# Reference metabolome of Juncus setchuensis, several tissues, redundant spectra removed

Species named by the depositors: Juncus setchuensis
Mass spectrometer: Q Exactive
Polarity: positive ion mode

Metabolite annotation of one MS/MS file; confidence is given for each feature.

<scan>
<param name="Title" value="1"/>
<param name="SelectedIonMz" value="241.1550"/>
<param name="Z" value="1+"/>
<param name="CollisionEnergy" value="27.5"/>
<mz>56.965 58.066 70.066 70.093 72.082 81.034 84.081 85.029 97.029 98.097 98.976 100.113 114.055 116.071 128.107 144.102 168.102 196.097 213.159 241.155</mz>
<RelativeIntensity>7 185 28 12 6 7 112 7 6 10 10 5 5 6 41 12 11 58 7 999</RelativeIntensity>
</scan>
Composition C12H21N2O3+; not identified further. Likely class: Carboxylic acids and derivatives.
Assigned peaks: 241.155 precursor | 196.097 C10H14NO3+ (loss of C2H7N) | 168.102 C9H14NO2+ (loss of C3H7NO) | 144.102 C7H14NO2+ (loss of C5H7NO) | 128.107 C7H14NO+ | 98.097 C6H12N+ | 84.081 C5H10N+ | 70.066 C4H8N+ | 58.066 C3H8N+
Chance of each structure: N,N-dimethyl-prolyl-proline, C[N+]1(C)CCCC1C(=O)N1CCCC1C(=O)O as [M]+, p=0.30 | CN(C)CCC=CC(=O)N1CCCC1C(=O)O as [M+H]+ (in silico), p=0.03 | other, p=0.67

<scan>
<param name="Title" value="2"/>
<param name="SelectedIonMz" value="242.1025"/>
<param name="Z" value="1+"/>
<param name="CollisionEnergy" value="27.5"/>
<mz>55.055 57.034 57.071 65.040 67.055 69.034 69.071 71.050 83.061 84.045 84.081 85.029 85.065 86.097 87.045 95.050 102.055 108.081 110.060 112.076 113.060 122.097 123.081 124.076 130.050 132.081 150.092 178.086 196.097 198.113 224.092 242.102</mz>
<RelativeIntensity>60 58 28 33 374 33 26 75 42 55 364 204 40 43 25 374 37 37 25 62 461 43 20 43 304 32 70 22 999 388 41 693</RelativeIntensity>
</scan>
Composition C11H16NO5+; not identified further. Likely class: Carboxylic acids and derivatives.
Assigned peaks: 242.102 precursor | 224.092 C11H14NO4+ (loss of H2O) | 198.113 C10H16NO3+ (loss of CO2) | 196.097 C10H14NO3+ (loss of CH2O2) | 150.092 C9H12NO+ (loss of C2H4O4) | 130.050 C5H8NO3+ | 124.076 C7H10NO+ | 122.097 C8H12N+ | 113.060 C6H9O2+ | 112.076 C6H10NO+ | 95.050 C6H7O+ | 86.097 C5H12N+ | 85.065 C5H9O+ | 85.029 C4H5O2+ | 84.081 C5H10N+ | 84.045 C4H6NO+ | 71.050 C4H7O+ | 67.055 C5H7+ | 57.034 C3H5O+ | 55.055 C4H7+

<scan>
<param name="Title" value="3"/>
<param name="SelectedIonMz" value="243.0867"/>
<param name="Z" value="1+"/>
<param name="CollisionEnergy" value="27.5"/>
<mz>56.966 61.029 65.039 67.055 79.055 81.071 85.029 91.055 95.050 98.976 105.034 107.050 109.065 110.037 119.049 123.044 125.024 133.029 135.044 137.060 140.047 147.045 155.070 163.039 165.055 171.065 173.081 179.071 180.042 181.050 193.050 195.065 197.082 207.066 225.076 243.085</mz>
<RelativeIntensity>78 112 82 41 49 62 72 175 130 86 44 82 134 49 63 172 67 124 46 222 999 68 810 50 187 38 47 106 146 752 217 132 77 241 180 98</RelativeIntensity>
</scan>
C11H15O6+; most likely C11H14O6 as [M+H]+. No structure assigned. Likely class: Organooxygen compounds.
Assigned peaks: 243.085 precursor | 225.076 C11H13O5+ (loss of H2O) | 207.066 C11H11O4+ (loss of 2 H2O) | 197.082 C10H13O4+ (loss of CH2O2) | 195.065 C10H11O4+ (loss of CH4O2) | 193.050 C10H9O4+ (loss of CH6O2) | 181.050 C9H9O4+ (loss of C2H6O2) | 180.042 C9H8O4+• | 179.071 C10H11O3+ (loss of CH2O2 + H2O) | 173.081 C8H13O4+ (loss of C3H2O2) | 165.055 C9H9O3+ (loss of C2H6O3) | 163.039 C9H7O3+ (loss of C2H8O3) | 155.070 C8H11O3+ (loss of C3H4O3) | 147.045 C9H7O2+ (loss of C2H8O4) | 140.047 C7H8O3+• | 137.060 C8H9O2+ | 135.044 C8H7O2+ | 133.029 C8H5O2+ | 125.024 C6H5O3+ | 123.044 C7H7O2+ | 119.049 C8H7O+ | 109.065 C7H9O+ | 107.050 C7H7O+ | 105.034 C7H5O+ | 95.050 C6H7O+ | 91.055 C7H7+ | 85.029 C4H5O2+ | 81.071 C6H9+ | 79.055 C6H7+ | 67.055 C5H7+ | 65.039 C5H5+ | 61.029 C2H5O2+
Chance of each structure for C11H14O6 [M+H]+: 2,3-dihydroxy-1-(4-hydroxy-3,5-dimethoxyphenyl)propan-1-one, COc1cc(C(=O)C(O)CO)cc(OC)c1O, p=0.48 | methyl 2-hydroxy-2-(4-hydroxy-3,5-dimethoxyphenyl)acetate, COC(=O)C(O)c1cc(OC)c(O)c(OC)c1, p=0.04 | other, p=0.48

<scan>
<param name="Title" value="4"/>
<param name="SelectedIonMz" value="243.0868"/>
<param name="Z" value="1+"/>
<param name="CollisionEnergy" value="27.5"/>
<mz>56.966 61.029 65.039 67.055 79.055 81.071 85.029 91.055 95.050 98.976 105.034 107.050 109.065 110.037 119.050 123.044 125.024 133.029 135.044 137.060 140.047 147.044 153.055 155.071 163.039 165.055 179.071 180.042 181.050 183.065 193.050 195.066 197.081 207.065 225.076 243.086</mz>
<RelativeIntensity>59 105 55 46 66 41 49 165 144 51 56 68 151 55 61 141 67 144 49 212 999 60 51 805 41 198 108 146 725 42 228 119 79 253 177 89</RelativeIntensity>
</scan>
C11H15O6+; most likely C11H14O6 as [M+H]+. No structure assigned. Likely class: Organooxygen compounds.
Assigned peaks: 243.086 precursor | 225.076 C11H13O5+ (loss of H2O) | 207.065 C11H11O4+ (loss of 2 H2O) | 197.081 C10H13O4+ (loss of CH2O2) | 195.066 C10H11O4+ (loss of CH4O2) | 193.050 C10H9O4+ (loss of CH6O2) | 183.065 C9H11O4+ (loss of C2H4O2) | 181.050 C9H9O4+ (loss of C2H6O2) | 180.042 C9H8O4+• | 179.071 C10H11O3+ (loss of CH2O2 + H2O) | 165.055 C9H9O3+ (loss of C2H6O3) | 163.039 C9H7O3+ (loss of C2H8O3) | 155.071 C8H11O3+ (loss of C3H4O3) | 153.055 C8H9O3+ (loss of C3H6O3) | 147.044 C9H7O2+ (loss of C2H8O4) | 140.047 C7H8O3+• | 137.060 C8H9O2+ | 135.044 C8H7O2+ | 133.029 C8H5O2+ | 125.024 C6H5O3+ | 123.044 C7H7O2+ | 119.050 C8H7O+ | 109.065 C7H9O+ | 107.050 C7H7O+ | 105.034 C7H5O+ | 95.050 C6H7O+ | 91.055 C7H7+ | 85.029 C4H5O2+ | 81.071 C6H9+ | 79.055 C6H7+ | 67.055 C5H7+ | 65.039 C5H5+ | 61.029 C2H5O2+
Chance of each structure for C11H14O6 [M+H]+: 2,3-dihydroxy-1-(4-hydroxy-3,5-dimethoxyphenyl)propan-1-one, COc1cc(C(=O)C(O)CO)cc(OC)c1O, p=0.48 | methyl 2-hydroxy-2-(4-hydroxy-3,5-dimethoxyphenyl)acetate, COC(=O)C(O)c1cc(OC)c(O)c(OC)c1, p=0.04 | other, p=0.48

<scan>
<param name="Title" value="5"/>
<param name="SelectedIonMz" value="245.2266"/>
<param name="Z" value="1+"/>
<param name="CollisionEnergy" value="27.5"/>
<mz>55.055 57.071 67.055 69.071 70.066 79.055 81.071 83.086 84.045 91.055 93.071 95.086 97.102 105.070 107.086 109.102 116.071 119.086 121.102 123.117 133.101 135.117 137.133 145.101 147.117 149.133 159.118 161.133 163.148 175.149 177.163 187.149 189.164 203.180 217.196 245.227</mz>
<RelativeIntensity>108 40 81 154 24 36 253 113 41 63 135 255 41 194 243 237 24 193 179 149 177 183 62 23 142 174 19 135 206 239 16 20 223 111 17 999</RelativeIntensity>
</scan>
Composition C18H29+; not identified further.
Assigned peaks: 245.227 precursor | 217.196 C16H25+ (loss of C2H4) | 203.180 C15H23+ (loss of C3H6) | 189.164 C14H21+ (loss of C4H8) | 187.149 C14H19+ (loss of C4H10) | 177.163 C13H21+ (loss of C5H8) | 175.149 C13H19+ (loss of C5H10) | 163.148 C12H19+ (loss of C6H10) | 161.133 C12H17+ (loss of C6H12) | 149.133 C11H17+ (loss of C7H12) | 147.117 C11H15+ (loss of C7H14) | 145.101 C11H13+ | 137.133 C10H17+ | 135.117 C10H15+ | 133.101 C10H13+ | 123.117 C9H15+ | 121.102 C9H13+ | 119.086 C9H11+ | 109.102 C8H13+ | 107.086 C8H11+ | 105.070 C8H9+ | 97.102 C7H13+ | 95.086 C7H11+ | 93.071 C7H9+ | 91.055 C7H7+ | 83.086 C6H11+ | 81.071 C6H9+ | 79.055 C6H7+ | 69.071 C5H9+ | 67.055 C5H7+ | 57.071 C4H9+ | 55.055 C4H7+

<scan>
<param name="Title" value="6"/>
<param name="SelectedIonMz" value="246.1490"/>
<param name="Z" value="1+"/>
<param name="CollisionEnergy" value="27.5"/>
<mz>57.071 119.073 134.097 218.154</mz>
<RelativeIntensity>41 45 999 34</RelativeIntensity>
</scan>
C15H20NO2+; most likely C15H19NO2 as [M+H]+. No structure assigned.
Assigned peaks: 134.097 C9H12N+ | 57.071 C4H9+

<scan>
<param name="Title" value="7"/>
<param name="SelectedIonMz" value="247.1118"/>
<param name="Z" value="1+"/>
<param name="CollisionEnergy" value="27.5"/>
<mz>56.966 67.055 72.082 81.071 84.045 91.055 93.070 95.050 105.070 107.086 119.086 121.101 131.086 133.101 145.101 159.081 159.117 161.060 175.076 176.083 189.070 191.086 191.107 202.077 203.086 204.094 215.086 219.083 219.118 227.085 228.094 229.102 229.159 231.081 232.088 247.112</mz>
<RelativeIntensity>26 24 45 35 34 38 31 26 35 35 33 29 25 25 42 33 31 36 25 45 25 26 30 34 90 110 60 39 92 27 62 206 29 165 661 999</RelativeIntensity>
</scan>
Composition C18H15O+; not identified further.
Assigned peaks: 247.112 precursor | 232.088 C17H12O+• | 231.081 C17H11O+ (loss of CH4) | 229.102 C18H13+ (loss of H2O) | 219.118 C17H15+ (loss of CO) | 215.086 C17H11+ (loss of CH4O) | 204.094 C16H12+• | 203.086 C16H11+ (loss of C2H4O) | 159.081 C11H11O+ (loss of C7H4) | 105.070 C8H9+ | 93.070 C7H9+ | 91.055 C7H7+ | 81.071 C6H9+

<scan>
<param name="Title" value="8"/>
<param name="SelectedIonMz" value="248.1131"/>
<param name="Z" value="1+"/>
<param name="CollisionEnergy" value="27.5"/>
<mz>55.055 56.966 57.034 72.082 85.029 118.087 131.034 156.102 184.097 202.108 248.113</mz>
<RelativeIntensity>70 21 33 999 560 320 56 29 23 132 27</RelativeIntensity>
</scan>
C10H18NO6+; most likely C10H17NO6 as [M+H]+. No structure assigned. Likely class: Carboxylic acids and derivatives.
Assigned peaks: 248.113 precursor | 202.108 C9H16NO4+ (loss of CH2O2) | 131.034 C5H7O4+ | 118.087 C5H12NO2+ | 85.029 C4H5O2+ | 72.082 C4H10N+ | 55.055 C4H7+

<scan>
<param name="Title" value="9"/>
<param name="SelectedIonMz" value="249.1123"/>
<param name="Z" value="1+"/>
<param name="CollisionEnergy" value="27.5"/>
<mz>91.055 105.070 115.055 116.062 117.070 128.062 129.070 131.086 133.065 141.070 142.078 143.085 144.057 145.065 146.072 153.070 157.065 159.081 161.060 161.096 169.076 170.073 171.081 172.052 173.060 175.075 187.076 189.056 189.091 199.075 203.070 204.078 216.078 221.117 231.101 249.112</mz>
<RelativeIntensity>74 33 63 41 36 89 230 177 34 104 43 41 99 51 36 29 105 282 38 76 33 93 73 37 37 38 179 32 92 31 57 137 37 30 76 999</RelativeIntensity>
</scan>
Composition C14H17O4+; not identified further.
Assigned peaks: 249.112 precursor | 231.101 C14H15O3+ (loss of H2O) | 221.117 C13H17O3+ (loss of CO) | 216.078 C13H12O3+• | 204.078 C12H12O3+• | 203.070 C12H11O3+ (loss of C2H6O) | 199.075 C13H11O2+ (loss of CH6O2) | 189.091 C12H13O2+ (loss of C2H4O2) | 189.056 C11H9O3+ (loss of C3H8O) | 187.076 C12H11O2+ (loss of C2H6O2) | 175.075 C11H11O2+ (loss of C3H6O2) | 173.060 C11H9O2+ (loss of C3H8O2) | 172.052 C11H8O2+• | 171.081 C12H11O+ (loss of C2H6O3) | 170.073 C12H10O+• | 161.096 C11H13O+ (loss of C3H4O3) | 161.060 C10H9O2+ (loss of C4H8O2) | 159.081 C11H11O+ (loss of C3H6O3) | 157.065 C11H9O+ (loss of C3H8O3) | 153.070 C12H9+ (loss of C2H8O4) | 146.072 C10H10O+• | 145.065 C10H9O+ | 144.057 C10H8O+• | 143.085 C11H11+ | 142.078 C11H10+• | 141.070 C11H9+ | 133.065 C9H9O+ | 131.086 C10H11+ | 129.070 C10H9+ | 128.062 C10H8+• | 117.070 C9H9+ | 116.062 C9H8+• | 115.055 C9H7+ | 105.070 C8H9+ | 91.055 C7H7+

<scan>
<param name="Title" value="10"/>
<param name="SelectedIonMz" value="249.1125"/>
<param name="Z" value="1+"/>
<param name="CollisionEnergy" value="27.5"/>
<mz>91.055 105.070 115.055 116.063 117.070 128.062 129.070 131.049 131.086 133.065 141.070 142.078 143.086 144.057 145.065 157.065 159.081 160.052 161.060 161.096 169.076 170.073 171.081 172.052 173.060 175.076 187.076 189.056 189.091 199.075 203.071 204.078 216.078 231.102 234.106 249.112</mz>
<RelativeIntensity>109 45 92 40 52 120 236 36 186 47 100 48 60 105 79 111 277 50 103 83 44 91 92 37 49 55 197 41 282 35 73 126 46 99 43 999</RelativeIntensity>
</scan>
Composition C14H17O4+; not identified further.
Assigned peaks: 249.112 precursor | 231.102 C14H15O3+ (loss of H2O) | 216.078 C13H12O3+• | 204.078 C12H12O3+• | 203.071 C12H11O3+ (loss of C2H6O) | 199.075 C13H11O2+ (loss of CH6O2) | 189.091 C12H13O2+ (loss of C2H4O2) | 189.056 C11H9O3+ (loss of C3H8O) | 187.076 C12H11O2+ (loss of C2H6O2) | 175.076 C11H11O2+ (loss of C3H6O2) | 173.060 C11H9O2+ (loss of C3H8O2) | 172.052 C11H8O2+• | 171.081 C12H11O+ (loss of C2H6O3) | 170.073 C12H10O+• | 161.096 C11H13O+ (loss of C3H4O3) | 161.060 C10H9O2+ (loss of C4H8O2) | 160.052 C10H8O2+• | 159.081 C11H11O+ (loss of C3H6O3) | 157.065 C11H9O+ (loss of C3H8O3) | 145.065 C10H9O+ | 144.057 C10H8O+• | 143.086 C11H11+ | 142.078 C11H10+• | 141.070 C11H9+ | 133.065 C9H9O+ | 131.086 C10H11+ | 131.049 C9H7O+ | 129.070 C10H9+ | 128.062 C10H8+• | 117.070 C9H9+ | 116.063 C9H8+• | 115.055 C9H7+ | 105.070 C8H9+ | 91.055 C7H7+

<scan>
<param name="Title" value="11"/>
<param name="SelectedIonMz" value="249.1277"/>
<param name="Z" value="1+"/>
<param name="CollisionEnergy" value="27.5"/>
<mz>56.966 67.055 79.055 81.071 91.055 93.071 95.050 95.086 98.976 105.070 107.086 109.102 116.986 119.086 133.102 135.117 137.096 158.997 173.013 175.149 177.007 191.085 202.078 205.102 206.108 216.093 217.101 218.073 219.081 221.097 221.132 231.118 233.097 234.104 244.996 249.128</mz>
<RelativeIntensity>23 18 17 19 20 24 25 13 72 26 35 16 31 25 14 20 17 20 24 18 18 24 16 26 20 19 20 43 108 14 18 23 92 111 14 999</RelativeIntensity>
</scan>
Composition C18H17O+; not identified further.
Assigned peaks: 249.128 precursor | 234.104 C17H14O+• | 233.097 C17H13O+ (loss of CH4) | 231.118 C18H15+ (loss of H2O) | 221.132 C17H17+ (loss of CO) | 221.097 C16H13O+ (loss of C2H4) | 219.081 C16H11O+ (loss of C2H6) | 217.101 C17H13+ (loss of CH4O) | 216.093 C17H12+• | 205.102 C16H13+ (loss of C2H4O) | 202.078 C16H10+• | 191.085 C15H11+ (loss of C3H6O) | 133.102 C10H13+ | 119.086 C9H11+ | 107.086 C8H11+ | 105.070 C8H9+ | 95.086 C7H11+ | 95.050 C6H7O+ | 93.071 C7H9+ | 91.055 C7H7+ | 81.071 C6H9+ | 79.055 C6H7+ | 67.055 C5H7+

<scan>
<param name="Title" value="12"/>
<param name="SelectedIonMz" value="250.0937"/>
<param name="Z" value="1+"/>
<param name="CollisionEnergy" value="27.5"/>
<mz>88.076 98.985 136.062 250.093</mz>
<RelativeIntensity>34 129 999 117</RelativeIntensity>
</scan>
Best formula C10H11N5O3 as [M+H]+; not identified further.
Assigned peaks: 250.093 precursor | 136.062 C5H6N5+

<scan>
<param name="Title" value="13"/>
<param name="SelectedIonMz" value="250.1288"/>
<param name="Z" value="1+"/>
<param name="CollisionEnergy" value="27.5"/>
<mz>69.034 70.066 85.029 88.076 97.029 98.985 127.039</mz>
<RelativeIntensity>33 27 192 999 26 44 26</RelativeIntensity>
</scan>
C10H20NO6+; most likely C10H19NO6 as [M+H]+. No structure assigned.
Assigned peaks: 88.076 C4H10NO+ | 85.029 C4H5O2+
Chance of each structure for C10H19NO6 [M+H]+: 2-(hydroxymethyl)-6-morpholin-4-yloxane-3,4,5-triol, OCC1OC(N2CCOCC2)C(O)C(O)C1O, p=0.09 | N-[3,4,5-trihydroxy-6-(hydroxymethyl)oxan-2-yl]butanamide, CCCC(=O)NC1OC(CO)C(O)C(O)C1O, p=0.03 | other, p=0.88

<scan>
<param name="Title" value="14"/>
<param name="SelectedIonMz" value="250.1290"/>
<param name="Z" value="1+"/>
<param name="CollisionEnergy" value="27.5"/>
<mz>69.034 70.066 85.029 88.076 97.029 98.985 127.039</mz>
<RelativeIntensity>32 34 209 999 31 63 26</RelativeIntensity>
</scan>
C10H20NO6+; most likely C10H19NO6 as [M+H]+. No structure assigned.
Assigned peaks: 88.076 C4H10NO+ | 85.029 C4H5O2+
Chance of each structure for C10H19NO6 [M+H]+: 2-(hydroxymethyl)-6-morpholin-4-yloxane-3,4,5-triol, OCC1OC(N2CCOCC2)C(O)C(O)C1O, p=0.09 | N-[3,4,5-trihydroxy-6-(hydroxymethyl)oxan-2-yl]butanamide, CCCC(=O)NC1OC(CO)C(O)C(O)C1O, p=0.03 | other, p=0.88

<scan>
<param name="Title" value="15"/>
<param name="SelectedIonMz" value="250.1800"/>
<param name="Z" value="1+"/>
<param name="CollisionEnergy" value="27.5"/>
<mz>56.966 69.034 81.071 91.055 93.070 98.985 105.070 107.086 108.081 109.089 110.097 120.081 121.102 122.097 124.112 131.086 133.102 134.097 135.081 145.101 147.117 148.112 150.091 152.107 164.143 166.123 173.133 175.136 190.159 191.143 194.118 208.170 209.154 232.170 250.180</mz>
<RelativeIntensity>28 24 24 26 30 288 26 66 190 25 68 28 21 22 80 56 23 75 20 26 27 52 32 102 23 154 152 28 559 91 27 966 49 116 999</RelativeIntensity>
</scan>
Composition C15H24NO2+; not identified further.
Assigned peaks: 250.180 precursor | 232.170 C15H22NO+ (loss of H2O) | 209.154 C13H21O2+ (loss of C2H3N) | 208.170 C13H22NO+ (loss of C2H2O) | 191.143 C13H19O+ (loss of C2H5NO) | 190.159 C13H20N+ (loss of C2H4O2) | 173.133 C13H17+ (loss of C2H7NO2) | 166.123 C10H16NO+ (loss of C5H8O) | 152.107 C9H14NO+ (loss of C6H10O) | 148.112 C10H14N+ | 134.097 C9H12N+ | 131.086 C10H11+ | 124.112 C8H14N+ | 110.097 C7H12N+ | 108.081 C7H10N+ | 107.086 C8H11+

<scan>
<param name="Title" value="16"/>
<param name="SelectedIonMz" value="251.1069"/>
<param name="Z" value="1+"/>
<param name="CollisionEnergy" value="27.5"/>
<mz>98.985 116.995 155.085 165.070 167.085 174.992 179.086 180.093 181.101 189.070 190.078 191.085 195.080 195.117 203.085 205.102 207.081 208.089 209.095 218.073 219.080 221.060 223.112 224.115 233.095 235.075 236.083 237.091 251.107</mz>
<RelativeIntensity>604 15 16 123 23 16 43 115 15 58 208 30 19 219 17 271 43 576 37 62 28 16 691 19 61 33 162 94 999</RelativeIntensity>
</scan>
Composition C17H15O2+; not identified further.
Assigned peaks: 251.107 precursor | 237.091 C16H13O2+ (loss of CH2) | 236.083 C16H12O2+• | 223.112 C16H15O+ (loss of CO) | 219.080 C16H11O+ (loss of CH4O) | 208.089 C15H12O+• | 207.081 C15H11O+ (loss of C2H4O) | 205.102 C16H13+ (loss of CH2O2) | 195.117 C15H15+ (loss of C2O2) | 191.085 C15H11+ (loss of C2H4O2) | 190.078 C15H10+• | 189.070 C15H9+ (loss of C2H6O2) | 180.093 C14H12+• | 179.086 C14H11+ (loss of C3H4O2) | 165.070 C13H9+ (loss of C4H6O2)

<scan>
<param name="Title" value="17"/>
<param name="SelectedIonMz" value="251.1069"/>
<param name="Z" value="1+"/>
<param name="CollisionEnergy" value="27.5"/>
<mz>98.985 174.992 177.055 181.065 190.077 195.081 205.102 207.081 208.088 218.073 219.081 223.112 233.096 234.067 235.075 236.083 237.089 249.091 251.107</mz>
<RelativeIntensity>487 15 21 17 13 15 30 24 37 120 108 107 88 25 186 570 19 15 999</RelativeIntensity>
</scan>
Composition C17H15O2+; not identified further.
Assigned peaks: 251.107 precursor | 236.083 C16H12O2+• | 235.075 C16H11O2+ (loss of CH4) | 233.096 C17H13O+ (loss of H2O) | 223.112 C16H15O+ (loss of CO) | 219.081 C16H11O+ (loss of CH4O) | 218.073 C16H10O+• | 207.081 C15H11O+ (loss of C2H4O) | 205.102 C16H13+ (loss of CH2O2)

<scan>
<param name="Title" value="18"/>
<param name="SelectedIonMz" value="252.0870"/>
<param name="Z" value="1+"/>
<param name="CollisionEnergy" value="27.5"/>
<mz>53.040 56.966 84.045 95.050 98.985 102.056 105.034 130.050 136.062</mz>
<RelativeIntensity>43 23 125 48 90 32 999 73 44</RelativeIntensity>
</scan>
C12H13NO5, seen as [M+H]+. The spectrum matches 2-(phenylcarbonylamino)pentanedioic acid, O=C(O)CCC(N=C(O)c1ccccc1)C(=O)O (MSI level 2). Isomers are not excluded. Class: Carboxylic acids and derivatives.
Assigned peaks: 130.050 C5H8NO3+ | 105.034 C7H5O+ | 102.056 C4H8NO2+ | 95.050 C6H7O+ | 84.045 C4H6NO+ | 53.040 C4H5+
